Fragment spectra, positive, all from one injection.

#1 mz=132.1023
m/z 70.065 (I=0.114) "C4H8N+ (loss of C2H6O2)"; m/z 72.081 (I=0.037); m/z 72.937 (I=0.184); m/z 75.027 (I=0.038); m/z 86.060 (I=0.032);
m/z 86.097 (I=1.000) "C5H12N+ (loss of CH2O2)"; m/z 87.100 (I=0.060); m/z 90.055 (I=0.073) "C3H8NO2+ (loss of C3H6)"; m/z 90.903 (I=0.080); m/z 90.948 (I=0.059);
m/z 97.008 (I=0.029); m/z 106.992 (I=0.031); m/z 113.964 (I=0.159); m/z 114.092 (I=0.071) "C6H12NO+ (loss of H2O)"; m/z 116.071 (I=0.082) "C5H10NO2+ (loss of CH4)";
m/z 122.019 (I=0.049); m/z 125.003 (I=0.058); m/z 132.102 (I=0.040) "precursor"
Ion C6H14NO2+, likely [M+H]+ of C6H13NO2; structure open. Confidence 0.96. It comes off at 0.7 min.
Structure candidates for C6H13NO2 [M+H]+, most likely first: Leucine, CC(C)CC(N)C(=O)O, p=0.28 | Isoleucine, CCC(C)C(N)C(=O)O, p=0.12 | Norleucine, CCCCC(N)C(=O)O, p=0.05 | something else, p=0.55

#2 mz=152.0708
m/z 68.983 (I=0.029); m/z 82.014 (I=0.067); m/z 84.012 (I=0.025); m/z 86.993 (I=0.051); m/z 100.024 (I=0.167);
m/z 101.025 (I=0.051); m/z 102.022 (I=0.075); m/z 105.003 (I=0.089); m/z 110.009 (I=0.083); m/z 110.060 (I=0.949) "C6H8NO+ (loss of C2H2O)";
m/z 111.064 (I=0.070); m/z 112.006 (I=0.048); m/z 128.019 (I=0.321); m/z 129.020 (I=0.099); m/z 130.017 (I=0.154);
m/z 134.060 (I=0.031); m/z 146.030 (I=0.031); m/z 152.071 (I=1.000) "precursor"
Acetaminophen, CC(=O)Nc1ccc(O)cc1; C8H9NO2, [M+H]+. No standard was run. Confidence 0.93. It comes off at 0.7 min.
Structure candidates for C8H9NO2 [M+H]+, most likely first: Acetaminophen, CC(=O)Nc1ccc(O)cc1, p=0.93 | something else, p=0.07

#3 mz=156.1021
m/z 78.997 (I=0.032); m/z 95.049 (I=0.033); m/z 97.008 (I=0.089); m/z 106.992 (I=0.164); m/z 110.071 (I=0.142);
m/z 111.969 (I=0.059); m/z 112.076 (I=1.000) "C6H10NO+ (loss of C2H4O)"; m/z 113.079 (I=0.079); m/z 125.003 (I=0.188); m/z 138.092 (I=0.047) "C8H12NO+ (loss of H2O)";
m/z 139.039 (I=0.029); m/z 156.102 (I=0.028) "precursor"
Ion formula C8H14NO2+; adduct and structure open. Confidence 0.97. It comes off at 0.8 min.
Structure candidates for C8H13NO2 [M+H]+, most likely first: 2-(7-oxoazepan-2-yl)acetaldehyde, O=CCC1CCCCC(=O)N1, p=0.07 | 2-[(2S,4S)-4-methyl-6-oxopiperidin-2-yl]acetaldehyde, CC1CC(=O)NC(CC=O)C1, p=0.04 | something else, p=0.89

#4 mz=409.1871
m/z 146.060 (I=0.162) "C9H8NO+"; m/z 159.092 (I=0.026); m/z 188.071 (I=1.000) "C11H10NO2+"; m/z 189.074 (I=0.121); m/z 205.097 (I=0.276) "C11H13N2O2+";
m/z 206.101 (I=0.035)
Ion formula C22H25N4O4+; adduct and structure open. Confidence 0.99. It comes off at 1.1 min.
Structure candidates for C11H12N2O2 [2M+H]+, most likely first: Tryptophan, NC(Cc1c[nH]c2ccccc12)C(=O)O, p=0.30 | something else, p=0.70

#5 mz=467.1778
m/z 88.039 (I=0.421) "C3H6NO2+"; m/z 120.081 (I=1.000) "C8H10N+"; m/z 153.168 (I=0.077); m/z 162.122 (I=0.090); m/z 166.087 (I=0.488) "C9H12NO2+";
m/z 169.061 (I=0.119) "C7H9N2O3+"; m/z 221.112 (I=0.077); m/z 235.109 (I=0.094) "C12H15N2O3+"; m/z 284.088 (I=0.156) "C11H14N3O6+ (loss of C9H13NO3)"; m/z 460.236 (I=0.092)
Ion C20H27N4O9+, likely [M+H]+ of C20H26N4O9; structure open. Class: Polypeptides. Confidence 0.98. It comes off at 1.6 min.

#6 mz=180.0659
m/z 70.942 (I=0.037); m/z 84.960 (I=0.033); m/z 88.953 (I=0.029); m/z 95.050 (I=0.023); m/z 95.974 (I=0.031);
m/z 101.919 (I=0.025); m/z 105.034 (I=1.000) "C7H5O+ (loss of C2H5NO2)"; m/z 106.037 (I=0.078); m/z 111.969 (I=0.457); m/z 112.967 (I=0.044);
m/z 121.065 (I=0.068) "C8H9O+ (loss of CHNO2)"; m/z 124.051 (I=0.040); m/z 129.979 (I=0.117); m/z 138.921 (I=0.023); m/z 139.964 (I=0.094);
m/z 147.185 (I=0.022); m/z 157.974 (I=0.104); m/z 174.986 (I=0.053)
Ion formula C9H10NO3+; adduct and structure open. Confidence 1.00. It comes off at 2.0 min.

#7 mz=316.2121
m/z 62.060 (I=0.048) "C2H8NO+"; m/z 81.070 (I=0.055) "C6H9+"; m/z 84.081 (I=0.034); m/z 102.091 (I=1.000) "C5H12NO+"; m/z 103.095 (I=0.072);
m/z 115.039 (I=0.042) "C5H7O3+"; m/z 123.117 (I=0.201) "C9H15+ (loss of C7H15NO5)"; m/z 128.107 (I=0.035); m/z 316.212 (I=0.413) "precursor"
Ion C16H30NO5+, likely [M+H]+ of C16H29NO5; structure open. Confidence 0.91. It comes off at 2.2 min.
Structure candidates for C16H29NO5 [M+H]+, most likely first: COC(=O)CCC(=O)OCCN1C(C)(C)CC(O)CC1(C)C, p=0.11 | CC1(C)CC(OC(=O)CCCC(=O)O)CC(C)(C)N1CCO (in silico), p=0.03 | COC(=O)CCC(=O)OC1CC(C)(C)N(CCO)C(C)(C)C1 (in silico), p=0.03 | something else, p=0.83

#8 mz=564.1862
m/z 148.051 (I=0.277) "C7H6N3O+"; m/z 148.087 (I=0.064) "C8H10N3+"; m/z 176.082 (I=1.000) "C9H10N3O+"; m/z 177.085 (I=0.100); m/z 388.154 (I=0.529) "C19H23ClN5O2+ (loss of C6H8O6)";
m/z 389.156 (I=0.117); m/z 390.151 (I=0.059); m/z 564.185 (I=0.075) "precursor"
Ion C25H31ClN5O8+, likely [M+H]+ of C25H30ClN5O8; structure open. Confidence 0.97. It comes off at 2.2 min.
Structure candidates for C25H30ClN5O8 [M+H]+, most likely first: O=C(O)C1OC(Oc2ccc(N3CCN(CCCn4nc5ccccn5c4=O)CC3)cc2Cl)C(O)C(O)C1O (in silico), p=0.21 | something else, p=0.79

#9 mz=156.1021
m/z 67.055 (I=0.260) "C5H7+ (loss of C3H7NO2)"; m/z 93.070 (I=0.082) "C7H9+ (loss of CH5NO2)"; m/z 95.086 (I=0.253) "C7H11+ (loss of CH3NO2)"; m/z 96.089 (I=0.024); m/z 97.008 (I=0.022);
m/z 106.992 (I=0.048); m/z 111.081 (I=0.079) "C7H11O+ (loss of CH3NO)"; m/z 125.003 (I=0.062); m/z 139.076 (I=1.000) "C8H11O2+ (loss of NH3)"; m/z 140.079 (I=0.096);
m/z 156.102 (I=0.156) "precursor"
Ion formula C8H14NO2+; adduct and structure open. Confidence 0.99. It comes off at 2.2 min.

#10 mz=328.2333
m/z 59.050 (I=0.223) "C3H7O+"; m/z 87.044 (I=0.043) "C4H7O2+"; m/z 89.060 (I=1.000) "C4H9O2+"; m/z 100.139 (I=0.039); m/z 101.060 (I=0.055) "C5H9O2+";
m/z 103.076 (I=0.190) "C5H11O2+"; m/z 133.086 (I=0.565) "C6H13O3+ (loss of C8H21NO4)"; m/z 143.166 (I=0.040); m/z 147.102 (I=0.229) "C7H15O3+ (loss of C7H19NO4)"; m/z 177.113 (I=0.099) "C8H17O4+ (loss of C6H17NO3)";
m/z 191.128 (I=0.097); m/z 195.123 (I=0.049) "C8H19O5+ (loss of C6H15NO2)"; m/z 246.093 (I=0.045); m/z 279.048 (I=0.048); m/z 311.206 (I=0.150) "C14H31O7+ (loss of NH3)"
Ion C14H34NO7+, likely [M+NH4]+ of C14H30O7; structure open. Confidence 0.97. It comes off at 2.5 min.
Structure candidates for C14H30O7 [M+NH4]+, most likely first: OCCCOCCOCCOCCOCCOCCCO, p=0.10 | OCCCOCCCOCCOCCOCCOCCO (in silico), p=0.05 | CC(O)COC(C)COCCOCCOCCOCCO (in silico), p=0.04 | something else, p=0.81

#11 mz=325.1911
m/z 59.050 (I=0.044) "C3H7O+"; m/z 72.876 (I=0.034); m/z 81.070 (I=0.065) "C6H9+"; m/z 89.060 (I=0.037); m/z 98.930 (I=0.036);
m/z 103.076 (I=0.036) "C5H11O2+"; m/z 145.051 (I=0.042); m/z 160.076 (I=0.066) "C10H10NO+ (loss of C10H15NO)"; m/z 281.196 (I=0.059); m/z 307.180 (I=0.062) "C20H23N2O+ (loss of H2O)";
m/z 309.197 (I=0.057); m/z 322.234 (I=0.044); m/z 325.191 (I=1.000) "precursor"
Ion formula C20H25N2O2+; adduct and structure open. Confidence 0.99. It comes off at 2.6 min.

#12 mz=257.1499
m/z 55.055 (I=0.064) "C4H7+"; m/z 83.061 (I=0.084) "C4H7N2+ (loss of C8H14O4)"; m/z 83.086 (I=0.158) "C6H11+ (loss of C6H10N2O4)"; m/z 84.045 (I=0.247) "C4H6NO+ (loss of C8H15NO3)"; m/z 91.892 (I=0.144);
m/z 101.071 (I=0.144) "C4H9N2O+ (loss of C8H12O3)"; m/z 111.081 (I=0.173) "C7H11O+ (loss of C5H10N2O3)"; m/z 128.107 (I=0.161) "C7H14NO+ (loss of C5H7NO3)"; m/z 129.066 (I=0.313) "C5H9N2O2+ (loss of C7H12O2)"; m/z 130.050 (I=1.000) "C5H8NO3+ (loss of C7H13NO)";
m/z 140.069 (I=0.081); m/z 143.076 (I=0.043); m/z 147.077 (I=0.281) "C5H11N2O3+ (loss of C7H10O)"; m/z 194.118 (I=0.055) "C11H16NO2+ (loss of CH5NO2)"; m/z 216.951 (I=0.086);
m/z 234.894 (I=0.054); m/z 240.123 (I=0.080) "C12H18NO4+ (loss of NH3)"; m/z 257.150 (I=0.183) "precursor"
Ion C12H21N2O4+, likely [M+H]+ of C12H20N2O4; structure open. Class: Carboxylic acids and derivatives. Confidence 0.73. It comes off at 2.6 min.
Structure candidates for C12H20N2O4 [M+H]+, most likely first: N(2)-[(2E)-3-methylhex-2-enoyl]-glutamine, CCCC(C)=CC(=O)NC(CCC(N)=O)C(=O)O, p=0.17 | 5-amino-2-(hept-2-enoylamino)-5-oxopentanoic acid, CCCCC=CC(=O)NC(CCC(N)=O)C(=O)O (in silico), p=0.06 | something else, p=0.77

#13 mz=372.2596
m/z 59.050 (I=0.215) "C3H7O+"; m/z 66.910 (I=0.035); m/z 89.060 (I=1.000) "C4H9O2+"; m/z 90.977 (I=0.206); m/z 99.942 (I=0.036);
m/z 103.075 (I=0.083) "C5H11O2+"; m/z 131.071 (I=0.058) "C6H11O3+"; m/z 133.086 (I=0.526) "C6H13O3+"; m/z 147.102 (I=0.155) "C7H15O3+"; m/z 177.112 (I=0.106) "C8H17O4+ (loss of C8H21NO4)";
m/z 186.036 (I=0.047); m/z 191.128 (I=0.067) "C9H19O4+ (loss of C7H19NO4)"; m/z 237.745 (I=0.048); m/z 263.296 (I=0.040); m/z 319.325 (I=0.048);
m/z 334.133 (I=0.051); m/z 355.233 (I=0.117) "C16H35O8+ (loss of NH3)"
Ion C16H38NO8+, likely [M+NH4]+ of C16H34O8; structure open. Confidence 0.97. It comes off at 2.6 min.
Structure candidates for C16H34O8 [M+NH4]+, most likely first: COCCOCCOCCOCCOCCOCCOCCOC, p=0.08 | CC(O)COC(C)COCCOCCOCCOCCOCCO (in silico), p=0.06 | OCCCOCCOCCOCCOCCOCCOCCCO, p=0.04 | something else, p=0.82

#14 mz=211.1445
m/z 80.948 (I=0.232); m/z 91.054 (I=0.136) "C7H7+ (loss of C4H12N2O2)"; m/z 93.070 (I=1.000) "C7H9+ (loss of C4H10N2O2)"; m/z 98.097 (I=0.088) "C6H12N+ (loss of C5H7NO2)"; m/z 105.070 (I=0.122) "C8H9+ (loss of C3H10N2O2)";
m/z 107.086 (I=0.114) "C8H11+ (loss of C3H8N2O2)"; m/z 109.101 (I=0.100) "C8H13+ (loss of C3H6N2O2)"; m/z 110.097 (I=0.149) "C7H12N+ (loss of C4H7NO2)"; m/z 125.096 (I=0.077) "C8H13O+ (loss of C3H6N2O)"; m/z 126.128 (I=0.126) "C8H16N+ (loss of C3H3NO2)";
m/z 133.101 (I=0.866) "C10H13+ (loss of CH6N2O2)"; m/z 134.105 (I=0.104); m/z 141.139 (I=0.130) "C8H17N2+ (loss of C3H2O2)"; m/z 150.128 (I=0.087) "C10H16N+ (loss of CH3NO2)"; m/z 151.112 (I=0.272) "C10H15O+ (loss of CH4N2O)";
m/z 167.155 (I=0.111) "C10H19N2+ (loss of CO2)"; m/z 168.138 (I=0.125) "C10H18NO+ (loss of HNCO)"; m/z 211.145 (I=0.116) "precursor"
Ion formula C11H19N2O2+; adduct and structure open. Confidence 0.99. It comes off at 2.7 min.

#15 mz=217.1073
m/z 55.055 (I=0.073) "C4H7+ (loss of C6H10O5)"; m/z 80.948 (I=0.028); m/z 83.049 (I=0.173) "C5H7O+ (loss of C5H10O4)"; m/z 83.086 (I=0.024); m/z 85.065 (I=0.033);
m/z 89.023 (I=0.026); m/z 89.060 (I=0.131) "C4H9O2+ (loss of C6H8O3)"; m/z 101.060 (I=0.155) "C5H9O2+ (loss of C5H8O3)"; m/z 111.044 (I=0.699) "C6H7O2+ (loss of C4H10O3)"; m/z 112.048 (I=0.045);
m/z 127.076 (I=0.045) "C7H11O2+ (loss of C3H6O3)"; m/z 129.055 (I=0.166) "C6H9O3+ (loss of C4H8O2)"; m/z 155.070 (I=1.000) "C8H11O3+ (loss of C2H6O2)"; m/z 156.074 (I=0.091); m/z 173.081 (I=0.829) "C8H13O4+ (loss of C2H4O)";
m/z 174.084 (I=0.085); m/z 199.097 (I=0.090) "C10H15O4+ (loss of H2O)"; m/z 217.107 (I=0.601) "precursor"
Ion formula C10H17O5+; adduct and structure open. Confidence 0.99. It comes off at 2.7 min.

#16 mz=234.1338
m/z 83.049 (I=0.021); m/z 89.060 (I=0.051) "C4H9O2+ (loss of C6H11NO3)"; m/z 101.060 (I=0.034); m/z 111.044 (I=0.226) "C6H7O2+ (loss of C4H13NO3)"; m/z 129.055 (I=0.049) "C6H9O3+ (loss of C4H11NO2)";
m/z 155.070 (I=0.316) "C8H11O3+ (loss of C2H9NO2)"; m/z 173.081 (I=0.429) "C8H13O4+ (loss of C2H7NO)"; m/z 174.084 (I=0.031); m/z 199.097 (I=0.065) "C10H15O4+ (loss of H2O + NH3)"; m/z 217.107 (I=1.000) "C10H17O5+ (loss of NH3)";
m/z 218.111 (I=0.123)
Ion formula C10H20NO5+; adduct and structure open. Confidence 1.00. It comes off at 2.7 min.

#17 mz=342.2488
m/z 59.050 (I=0.656) "C3H7O+"; m/z 80.948 (I=0.047); m/z 83.118 (I=0.045); m/z 87.044 (I=0.105) "C4H7O2+"; m/z 89.060 (I=1.000) "C4H9O2+";
m/z 90.977 (I=0.043); m/z 91.892 (I=0.045); m/z 103.075 (I=0.462) "C5H11O2+"; m/z 104.079 (I=0.042); m/z 105.142 (I=0.046);
m/z 117.091 (I=0.069) "C6H13O2+"; m/z 133.086 (I=0.384) "C6H13O3+"; m/z 135.888 (I=0.041); m/z 147.102 (I=0.320) "C7H15O3+ (loss of C8H21NO4)"; m/z 191.128 (I=0.050);
m/z 199.008 (I=0.047); m/z 325.223 (I=0.125) "C15H33O7+ (loss of NH3)"; m/z 326.225 (I=0.043)
Ion C15H36NO7+, likely [M+NH4]+ of C15H32O7; structure open. Confidence 0.98. It comes off at 2.7 min.
Structure candidates for C15H32O7 [M+NH4]+, most likely first: CCOCCOCCOCCOCCOCCOCCOC, p=0.11 | COCCOCCCOCCOCCOCCOCCOC (in silico), p=0.08 | OCCCOCCCOCCCOCCOCCOCCO (in silico), p=0.03 | something else, p=0.78

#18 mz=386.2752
m/z 59.050 (I=0.467) "C3H7O+"; m/z 87.044 (I=0.059) "C4H7O2+"; m/z 89.060 (I=1.000) "C4H9O2+"; m/z 90.063 (I=0.051); m/z 101.060 (I=0.040);
m/z 103.076 (I=0.242) "C5H11O2+"; m/z 133.086 (I=0.348) "C6H13O3+"; m/z 147.102 (I=0.203) "C7H15O3+"; m/z 148.051 (I=0.043); m/z 153.922 (I=0.032);
m/z 163.039 (I=0.083); m/z 176.082 (I=0.224); m/z 177.112 (I=0.053) "C8H17O4+"; m/z 191.128 (I=0.092) "C9H19O4+ (loss of C8H21NO4)"; m/z 205.144 (I=0.036);
m/z 223.100 (I=0.039); m/z 250.045 (I=0.032); m/z 369.249 (I=0.102) "C17H37O8+ (loss of NH3)"
Ion C17H40NO8+, likely [M+NH4]+ of C17H36O8; structure open. Class: Organooxygen compounds. Confidence 0.97. It comes off at 2.8 min.

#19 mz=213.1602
m/z 64.093 (I=0.058); m/z 70.065 (I=0.136) "C4H8N+ (loss of C7H13NO2)"; m/z 71.086 (I=0.101) "C5H11+ (loss of C6H10N2O2)"; m/z 72.081 (I=0.187) "C4H10N+ (loss of C7H11NO2)"; m/z 84.960 (I=0.102);
m/z 88.076 (I=0.127) "C4H10NO+ (loss of C7H11NO)"; m/z 98.097 (I=0.081) "C6H12N+ (loss of C5H9NO2)"; m/z 100.112 (I=0.224) "C6H14N+ (loss of C5H7NO2)"; m/z 115.087 (I=1.000) "C5H11N2O+ (loss of C6H10O)"; m/z 116.090 (I=0.060);
m/z 126.128 (I=0.148) "C8H16N+ (loss of C3H5NO2)"; m/z 132.903 (I=0.077); m/z 141.139 (I=0.081) "C8H17N2+ (loss of C3H4O2)"; m/z 167.154 (I=0.100) "C10H19N2+ (loss of CH2O2)"; m/z 169.170 (I=0.115) "C10H21N2+ (loss of CO2)";
m/z 170.154 (I=0.119) "C10H20NO+ (loss of HNCO)"; m/z 195.150 (I=0.050) "C11H19N2O+ (loss of H2O)"; m/z 213.160 (I=0.109) "precursor"
Ion formula C11H21N2O2+; adduct and structure open. Confidence 1.00. It comes off at 2.9 min.

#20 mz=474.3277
m/z 59.050 (I=0.247) "C3H7O+"; m/z 87.044 (I=0.104) "C4H7O2+"; m/z 89.060 (I=1.000) "C4H9O2+"; m/z 90.063 (I=0.055); m/z 101.060 (I=0.063) "C5H9O2+";
m/z 103.076 (I=0.175) "C5H11O2+"; m/z 133.086 (I=0.600) "C6H13O3+"; m/z 147.102 (I=0.151) "C7H15O3+"; m/z 191.128 (I=0.090) "C9H19O4+"; m/z 202.015 (I=0.042);
m/z 205.144 (I=0.055) "C10H21O4+"; m/z 232.878 (I=0.044); m/z 262.186 (I=0.046); m/z 264.066 (I=0.056); m/z 328.247 (I=0.045);
m/z 337.191 (I=0.043); m/z 355.939 (I=0.048); m/z 461.367 (I=0.054)
Ion C21H48NO10+, likely [M+NH4]+ of C21H44O10; structure open. Confidence 0.97. It comes off at 3.0 min.
Structure candidates for C21H44O10 [M+NH4]+, most likely first: CCOCCOCCOCCOCCOCCOCCOCCOCCOCCOC, p=0.12 | something else, p=0.88

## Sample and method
Source: Homo sapiens
Instrument: Q Exactive
Sample metadata: material: serum
Title: U19 T1000 Serum Untargeted Metabolomics
